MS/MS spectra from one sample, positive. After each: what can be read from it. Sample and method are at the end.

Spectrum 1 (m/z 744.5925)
{744.5839, 100.00%} [C42H83NO7P+ (precursor)], {727.5820, 2.40%}, {727.5711, 1.34%}, {727.5481, 5.08%}, {726.6707, 1.60%}, {709.5552, 1.98%} [C42H78O6P+], {709.5373, 2.77%}, {709.4962, 1.58%}, {629.5452, 1.86%}, {603.5282, 13.07%}, {310.3160, 1.31%}, {203.1825, 2.47%}, {197.0800, 11.71%} [C10H13O4+], {184.0733, 8.26%} [C5H15NO4P+]
ID: Level 3: PC O-34:2 | C42H82NO7P | [M+H]+. Elutes at 8.9 min.

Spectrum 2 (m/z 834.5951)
{834.5891, 100.00%} [C44H84NO13+ (precursor)], {816.5799, 83.35%} [C44H82NO12+], {776.5747, 3.12%}, {723.5414, 2.50%}, {654.5313, 3.24%}, {510.4875, 12.12%}, {492.4763, 71.19%}, {474.4662, 9.59%} [C32H60NO+], {462.4624, 2.27%}, {264.2685, 5.00%} [C18H34N+], {236.2371, 15.10%} [C16H30N+]
ID: Level 3: C44H83NO13 | [M+H]+ | Hex2Cer 32:1;O2 or isomer. Compound class: dihexosylceramide. Elutes at 5.2 min.

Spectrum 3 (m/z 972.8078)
{972.7986, 100.00%} [C63H106NO6+ (precursor)], {955.7731, 5.65%} [C63H103O6+], {867.8370, 2.26%}, {699.5297, 2.04%}, {673.5206, 2.14%} [C45H69O4+], {651.5325, 8.77%} [C43H71O4+], {649.5162, 1.89%} [C43H69O4+], {627.5322, 4.82%} [C41H71O4+], {625.5173, 13.98%} [C41H69O4+], {623.5067, 1.30%}, {339.2900, 1.65%} [C21H39O3+], {313.2585, 1.24%}, {116.1442, 1.66%}, {88.1139, 1.36%}
ID: Ion formula probably C63H106NO6+. Elutes at 10.2 min.

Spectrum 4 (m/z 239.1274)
{197.1334, 3.16%}, {197.0974, 4.74%}, {163.0751, 100.00%} [C10H11O2+], {155.0490, 2.94%}, {152.0690, 2.08%}, {127.0550, 2.54%}, {123.0782, 3.12%}, {117.0913, 6.80%} [C6H13O2+], {105.0340, 55.71%} [C7H5O+], {77.0391, 11.30%} [C6H5+], {59.0518, 10.59%}
ID: C13H19O4+; most likely C13H18O4 as [M+H]+. No structure assigned. Likely class: Benzene and substituted derivatives. Confidence 0.98. Elutes at 0.5 min.
Possible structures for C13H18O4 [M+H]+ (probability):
1-(2-hydroxypropoxy)propan-2-yl benzoate, CC(O)COCC(C)OC(=O)c1ccccc1 0.18
1-(1-hydroxypropan-2-yloxy)propan-2-yl benzoate, CC(CO)OCC(C)OC(=O)c1ccccc1 0.05
2-(2-hydroxypropoxy)propyl benzoate, CC(O)COC(C)COC(=O)c1ccccc1 0.03
3-(3-hydroxypropoxy)propyl benzoate, O=C(OCCCOCCCO)c1ccccc1 0.03
other 0.71

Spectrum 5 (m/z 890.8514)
{890.8445, 100.00%} [C57H112NO5+ (precursor)], {873.8283, 8.39%}, {673.6520, 1.28%}, {647.6331, 3.00%}, {645.6178, 15.80%} [C43H81O3+], {619.5995, 11.30%} [C41H79O3+], {617.5848, 53.86%} [C41H77O3+], {605.5506, 1.96%}, {603.5353, 4.05%}, {593.5855, 52.10%} [C39H77O3+], {591.5713, 22.46%} [C39H75O3+], {589.5538, 5.55%} [C39H73O3+], {575.5010, 10.45%}, {547.4676, 3.22%}
ID: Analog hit: TG 58:2 | [M+NH4]+ | delta -70.0419 | -C4H6O. (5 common, 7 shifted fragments) Ion C57H112NO5+, neutral C57H108O5. The formula is firmer than the structure. Elutes at 11.2 min.

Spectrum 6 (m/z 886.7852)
{886.7832, 100.00%} [C56H104NO6+ (precursor)], {869.7526, 11.09%}, {868.8469, 14.00%}, {613.5144, 3.85%}, {603.5295, 2.21%}, {601.5129, 11.66%}, {599.5010, 15.32%} [C39H67O4+], {591.5325, 11.58%} [C38H71O4+], {589.5168, 23.56%} [C38H69O4+], {587.5001, 14.66%} [C38H67O4+], {577.5159, 1.97%} [C37H69O4+], {575.5008, 3.56%} [C37H67O4+], {563.5016, 2.37%} [C36H67O4+], {264.2680, 2.13%} [C18H34N+]
ID: Ion formula C56H104NO6+; adduct and structure open. Likely class: Glycerolipids. Confidence 1.00. Elutes at 10.3 min.

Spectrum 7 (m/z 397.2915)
{397.2918, 100.00%} [C21H42NaO5+ (precursor)], {337.1941, 0.74%}, {336.1819, 0.82%}, {315.2354, 0.79%}, {263.1318, 5.18%}, {173.0917, 0.78%}, {135.0784, 1.73%} [C7H12NaO+], {133.0657, 1.07%} [C9H9O+], {119.0865, 10.88%} [C9H11+]
ID: C21H42NaO5+; most likely C21H42O5 as [M+Na]+. No structure assigned. Another ion of the same compound would help confirm this. Confidence 0.91. Elutes at 2.5 min.

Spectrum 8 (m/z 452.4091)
{435.3829, 69.14%} [C28H51O3+], {417.3729, 100.00%} [C28H49O2+], {399.3630, 7.37%} [C28H47O+], {365.2209, 2.46%}, {337.2771, 2.67%}, {333.2790, 2.23%}, {319.2652, 2.53%}, {305.2488, 2.28%}, {239.1479, 7.11%}, {135.1161, 2.48%}, {133.0870, 2.19%}
ID: Ion formula probably C28H54NO3+. Confidence 0.77. Elutes at 3.9 min.

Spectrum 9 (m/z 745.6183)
{745.6176, 100.00%} [C42H86N2O6P+ (precursor)], {727.6097, 11.91%} [C42H84N2O5P+], {684.5621, 2.68%}, {604.6014, 95.36%} [C40H78NO2+], {604.5329, 2.00%}, {586.5906, 26.20%} [C40H76NO+], {264.2687, 2.68%}, {184.0734, 4.10%} [C5H15NO4P+]
ID: C42H86N2O6P+; most likely C42H85N2O6P as [M+H]+. No structure assigned. Likely class: Organic phosphoric acids and derivatives. Confidence 0.99. Elutes at 7.7 min.

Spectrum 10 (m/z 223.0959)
{207.0358, 24.22%}, {180.0958, 3.23%}, {177.0535, 9.59%} [C10H9O3+], {165.1065, 6.18%}, {163.0338, 9.21%}, {162.9788, 23.02%}, {149.0244, 100.00%} [C8H5O3+], {145.0543, 8.69%}, {131.9676, 24.85%}, {121.1041, 5.29%}, {121.0233, 5.29%}, {103.9575, 12.26%}, {102.9683, 12.20%}, {58.0698, 5.50%}
ID: C12H15O4+; most likely C12H14O4 as [M+H]+. No structure assigned. Confidence 0.90. Elutes at 1.1 min.
Possible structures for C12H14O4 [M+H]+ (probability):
Diethyl phthalate, CCOC(=O)c1ccccc1C(=O)OCC 0.34
other 0.66

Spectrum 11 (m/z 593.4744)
{593.4750, 100.00%} [C36H65O6+ (precursor)], {575.4683, 89.01%} [C36H63O5+], {558.4610, 23.63%} [C36H62O4+•], {557.4601, 43.99%} [C36H61O4+], {539.4482, 15.88%} [C36H59O3+], {533.3433, 12.10%}, {521.4368, 6.40%} [C36H57O2+], {510.3643, 6.72%}, {461.3654, 11.66%} [C29H49O4+], {435.3445, 10.02%} [C27H47O4+], {403.3545, 11.18%}, {389.3440, 12.51%} [C26H45O2+], {280.2337, 5.02%}, {279.2359, 12.45%}
ID: Ion formula C36H65O6+; adduct and structure open. Confidence 0.96. Elutes at 1.9 min.

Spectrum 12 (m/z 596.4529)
{596.4484, 100.00%} [C34H62NO7+ (precursor)], {579.4351, 2.25%}, {561.4892, 2.30%}, {543.4034, 12.71%} [C34H55O5+], {515.4724, 3.30%}, {483.3953, 3.20%}, {441.3796, 8.29%}, {417.3714, 93.26%} [C28H49O2+], {399.3943, 4.60%}, {398.3907, 3.39%}, {180.0818, 5.16%} [C13H10N+], {175.0792, 3.85%}, {151.0751, 39.70%} [C9H11O2+], {125.1358, 2.71%}
ID: C34H62NO7+; most likely C34H58O7 as [M+NH4]+. No structure assigned. Likely class: Prenol lipids. Confidence 0.96. Elutes at 4.7 min.
Possible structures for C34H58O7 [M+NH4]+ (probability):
Cc1c(OC2OC(CO)C(O)C(O)C2O)cc2c(c1C)OC(C)(CCCC(C)CCCC(C)CCCC(C)C)CC2 (in silico) 0.08
Cc1c(C)c2c(c(C3OC(CO)C(O)C(O)C3O)c1O)CCC(C)(CCCC(C)CCCC(C)CCCC(C)C)O2 0.05
other 0.87

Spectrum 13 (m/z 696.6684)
{696.6632, 43.09%} [C47H86NO2+ (precursor)], {581.5386, 33.06%}, {579.5330, 3.08%}, {397.3824, 74.41%} [C29H49+], {369.3513, 100.00%} [C27H45+], {327.2274, 2.27%}, {243.2086, 2.57%}, {203.1767, 2.07%}, {175.1478, 2.31%}, {161.1325, 3.48%}, {147.1170, 3.38%}, {135.1166, 2.01%}
ID: [M+NH4]+ of C47H82O2: SE 29:1/18:1, CCCCCCCCC=CCCCCCCCC(=O)OC1CCC2(C)C(=CCC3C2CCC2(C)C(C(C)CCC(CC)C(C)C)CCC32)C1, or an isomer much like it. Likely class: Steroids and steroid derivatives. Confidence 0.97. Elutes at 11.2 min.
Possible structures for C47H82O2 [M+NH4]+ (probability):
SE 29:1/18:1, CCCCCCCCC=CCCCCCCCC(=O)OC1CCC2(C)C(=CCC3C2CCC2(C)C(C(C)CCC(CC)C(C)C)CCC32)C1 0.29
other 0.71

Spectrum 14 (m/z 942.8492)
{942.8394, 100.00%} [C60H112NO6+ (precursor)], {925.8083, 3.25%}, {924.9025, 4.72%}, {873.7604, 1.35%}, {669.5858, 1.59%} [C44H77O4+], {647.5751, 1.34%}, {645.5763, 8.73%}, {643.5647, 12.39%} [C42H75O4+], {641.5563, 2.91%}, {621.5763, 1.35%}, {619.5670, 2.98%} [C40H75O4+], {601.5128, 10.42%}, {593.5469, 1.31%} [C38H73O4+], {575.5032, 1.70%} [C37H67O4+]
ID: Precursor ion composition C60H112NO6+; no structure assigned. Elutes at 10.8 min.

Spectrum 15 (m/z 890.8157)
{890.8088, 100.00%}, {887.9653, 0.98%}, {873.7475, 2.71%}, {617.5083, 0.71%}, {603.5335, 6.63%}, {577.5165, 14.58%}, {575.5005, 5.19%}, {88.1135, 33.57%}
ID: Not annotated. Elutes at 10.1 min.

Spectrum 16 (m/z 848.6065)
{830.5941, 100.00%} [C45H84NO12+], {789.5179, 5.82%}, {789.4897, 4.80%}, {771.5228, 5.23%} [C42H75O12+], {752.5165, 5.78%} [C38H74NO13+], {731.5313, 5.53%} [C40H75O11+], {668.5367, 4.32%}, {665.5146, 3.76%}, {524.5040, 15.65%} [C33H66NO3+], {506.4909, 90.62%} [C33H64NO2+], {488.4819, 12.81%} [C33H62NO+], {268.2659, 4.53%}, {250.2517, 20.35%} [C17H32N+], {184.0711, 3.86%}
ID: Lipid Hex2Cer 33:1;O2 (C45H85NO13, [M+H]+); chains and positions are not fixed. Confidence 0.92. Elutes at 5.5 min.

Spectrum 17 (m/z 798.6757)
{781.5589, 3.67%}, {780.6685, 100.00%} [C47H90NO7+], {780.5604, 5.11%}, {739.5590, 4.46%}, {739.4725, 3.82%}, {636.6289, 7.33%} [C41H82NO3+], {618.6161, 45.42%} [C41H80NO2+], {600.6053, 7.70%} [C41H78NO+], {391.2821, 38.99%} [C24H39O4+], {279.1559, 4.07%}, {264.2672, 20.11%} [C18H34N+], {250.2508, 10.24%}, {184.0745, 11.32%}, {149.0236, 6.64%} [C8H5O3+]
ID: C47H92NO8+; most likely C47H91NO8 as [M+H]+. No structure assigned. Confidence 0.97. Elutes at 8.2 min.

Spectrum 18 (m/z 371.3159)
{371.3158, 100.00%} [C22H43O4+ (precursor)], {354.3457, 4.67%}, {326.3220, 4.48%}, {259.1932, 16.44%}, {241.1825, 8.34%}, {241.1694, 4.95%}, {147.0681, 14.67%}, {129.0540, 76.81%} [C6H9O3+], {111.0440, 25.51%} [C6H7O2+], {101.0590, 23.21%} [C5H9O2+], {88.1132, 15.23%}, {83.0518, 5.65%}, {59.0656, 21.14%}, {57.0735, 14.14%}
ID: Ion formula C22H43O4+; adduct and structure open. Confidence 0.97. Elutes at 3.4 min.

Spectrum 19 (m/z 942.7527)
{942.7504, 100.00%} [C61H100NO6+ (precursor)], {925.7203, 5.91%}, {671.4999, 0.78%} [C45H67O4+], {647.4998, 2.53%} [C43H67O4+], {645.4868, 1.82%} [C43H65O4+], {643.4731, 0.77%} [C43H63O4+], {623.5009, 12.16%} [C41H67O4+], {621.4846, 13.20%} [C41H65O4+], {597.4833, 5.37%}, {595.4704, 0.80%} [C39H63O4+], {339.2889, 1.03%} [C21H39O3+], {337.2737, 1.48%} [C21H37O3+], {311.2560, 0.76%}, {203.1795, 0.86%} [C15H23+]
ID: Ion formula C61H100NO6+; adduct and structure open. Likely class: Glycerolipids. Confidence 1.00. Elutes at 9.8 min.

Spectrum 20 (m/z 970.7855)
{970.7832, 100.00%} [C63H104NO6+ (precursor)], {953.7501, 6.05%}, {845.5443, 0.75%}, {697.5148, 1.10%} [C47H69O4+], {673.5140, 1.67%}, {671.5013, 1.83%} [C45H67O4+], {651.5308, 1.37%} [C43H71O4+], {649.5164, 13.38%} [C43H69O4+], {647.4998, 1.26%} [C43H67O4+], {625.5179, 12.35%} [C41H69O4+], {623.5023, 9.07%} [C41H67O4+], {339.2896, 1.58%} [C21H39O3+], {337.2732, 1.46%} [C21H37O3+], {269.2262, 0.83%} [C20H29+]
ID: Ion formula C63H104NO6+; adduct and structure open. Likely class: Glycerolipids. Confidence 0.99. Elutes at 10.0 min.

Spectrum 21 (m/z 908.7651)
{908.7702, 100.00%} [C58H102NO6+ (precursor)], {891.7418, 9.78%} [C58H99O6+], {890.8322, 20.87%}, {649.5195, 4.08%} [C43H69O4+], {623.5024, 3.81%} [C41H67O4+], {613.5247, 1.41%}, {611.5038, 9.14%} [C40H67O4+], {610.5900, 3.92%} [C42H76NO+], {599.5023, 3.73%} [C39H67O4+], {587.5031, 12.54%} [C38H67O4+], {561.4891, 5.00%} [C36H65O4+], {337.2744, 1.20%} [C21H37O3+], {264.2699, 1.36%} [C18H34N+], {262.2528, 2.20%} [C18H32N+]
ID: triacylglycerol; TG 55:7; C58H98O6; [M+NH4]+. Elutes at 10.0 min.

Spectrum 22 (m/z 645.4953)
{645.4978, 100.00%} [C35H70N2O6P+ (precursor)], {643.4601, 1.79%}, {627.4922, 0.76%}, {610.5230, 0.99%}, {600.4963, 0.99%}, {585.3644, 2.03%}, {585.2893, 0.97%}, {583.3958, 0.97%}, {460.2894, 1.15%}, {460.2689, 1.29%}, {459.2843, 1.94%} [C24H44O6P+], {255.1182, 1.45%}, {184.0728, 32.28%} [C5H15NO4P+], {89.0598, 0.98%}
ID: [M+H]+ of SM 30:2;O2, C35H69N2O6P (rule-based lipid annotation). Elutes at 3.7 min.

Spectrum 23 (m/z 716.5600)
{716.5588, 100.00%} [C40H79NO7P+ (precursor)], {698.5668, 4.46%}, {609.2629, 2.34%}, {575.5328, 17.41%}, {575.5022, 4.30%} [C37H67O4+], {462.2993, 3.40%} [C23H45NO6P+], {392.2979, 3.76%}, {378.2761, 17.86%} [C19H41NO4P+], {356.9710, 2.14%}, {339.2887, 36.79%} [C21H39O3+], {325.2743, 6.71%} [C20H37O3+], {293.2927, 3.84%}, {293.2832, 2.26%} [C20H37O+], {184.0759, 3.01%} [C12H10NO+]
ID: Ion formula C40H79NO7P+; adduct and structure open. Likely class: Glycerophospholipids. Confidence 1.00. Elutes at 7.4 min.

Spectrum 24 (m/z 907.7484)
{907.7452, 100.00%} [C57H99N2O6+ (precursor)], {890.6987, 0.94%}, {889.7986, 0.75%}, {872.7186, 0.56%} [C57H94NO5+], {847.6196, 0.74%}, {825.7592, 1.73%}, {825.7312, 1.09%} [C54H97O5+], {822.7451, 0.54%}, {822.6577, 10.97%} [C52H88NO6+], {605.5460, 0.78%} [C34H73N2O6+], {429.0836, 1.18%}, {355.0690, 0.72%}, {184.0723, 0.56%}, {59.0641, 4.35%}
ID: Ion formula C57H99N2O6+; adduct and structure open. Another ion of the same compound would help confirm this. Confidence 0.94. Elutes at 9.6 min.

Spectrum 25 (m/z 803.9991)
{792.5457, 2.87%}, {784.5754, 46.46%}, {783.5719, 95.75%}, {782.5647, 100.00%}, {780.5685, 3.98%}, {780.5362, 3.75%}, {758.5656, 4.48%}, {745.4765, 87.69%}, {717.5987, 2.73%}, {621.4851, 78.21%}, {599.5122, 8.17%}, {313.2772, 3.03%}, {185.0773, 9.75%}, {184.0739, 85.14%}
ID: Not annotated. Elutes at 6.1 min.

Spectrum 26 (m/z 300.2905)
{300.2911, 100.00%} [C18H38NO2+ (precursor)], {283.2659, 22.00%}, {283.2253, 2.52%}, {283.1789, 9.94%}, {282.2839, 4.71%}, {282.2695, 2.83%}, {265.2100, 4.87%}, {265.1421, 3.66%}, {255.1208, 2.39%}, {247.2442, 5.29%}, {240.0133, 2.61%}, {133.0858, 2.59%}, {81.0750, 2.69%}, {62.0599, 11.05%} [C2H8NO+]
ID: Level 3: NAE 16:0 | C18H37NO2 | [M+H]+. Elutes at 2.3 min.

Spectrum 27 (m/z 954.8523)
{954.8461, 100.00%} [C61H112NO6+ (precursor)], {937.8386, 1.46%}, {937.8140, 4.33%}, {872.7675, 36.18%} [C55H102NO6+], {657.5725, 3.68%} [C42H75NO4+•], {655.5735, 5.13%}, {653.5499, 4.51%} [C43H73O4+], {652.5465, 1.87%}, {633.5781, 15.53%} [C41H77O4+], {627.5345, 2.02%} [C41H71O4+], {625.5101, 2.32%}, {607.5766, 2.23%}, {601.5150, 2.19%}, {287.2369, 1.37%}
ID: Ion formula C61H112NO6+; adduct and structure open. Likely class: Glycerolipids. Confidence 0.99. Elutes at 10.8 min.

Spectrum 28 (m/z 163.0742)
{163.0768, 98.88%} [C10H11O2+ (precursor)], {130.0656, 8.87%}, {117.0678, 7.29%}, {117.0580, 6.31%}, {115.0532, 8.04%} [C9H7+], {105.0345, 100.00%} [C7H5O+], {103.9553, 8.43%}, {103.0912, 6.91%}, {93.0716, 5.63%}, {91.0543, 8.35%} [C7H7+], {77.0408, 66.21%}, {60.0523, 5.65%}, {51.0334, 8.14%}, {50.0167, 6.19%}
ID: Ion formula C10H11O2+; adduct and structure open. Possibly formed in the source. Confidence 0.90. Elutes at 0.5 min.

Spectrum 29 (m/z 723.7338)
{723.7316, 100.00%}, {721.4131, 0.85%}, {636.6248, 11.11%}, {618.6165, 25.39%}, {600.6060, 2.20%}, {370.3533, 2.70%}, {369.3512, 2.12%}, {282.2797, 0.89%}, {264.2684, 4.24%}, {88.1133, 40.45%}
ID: No confident match or formula. Elutes at 8.6 min.

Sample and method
Sample origin: Homo sapiens
Treatment: peak exercise
Clinical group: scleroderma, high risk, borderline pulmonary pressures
Material: plasma
Method: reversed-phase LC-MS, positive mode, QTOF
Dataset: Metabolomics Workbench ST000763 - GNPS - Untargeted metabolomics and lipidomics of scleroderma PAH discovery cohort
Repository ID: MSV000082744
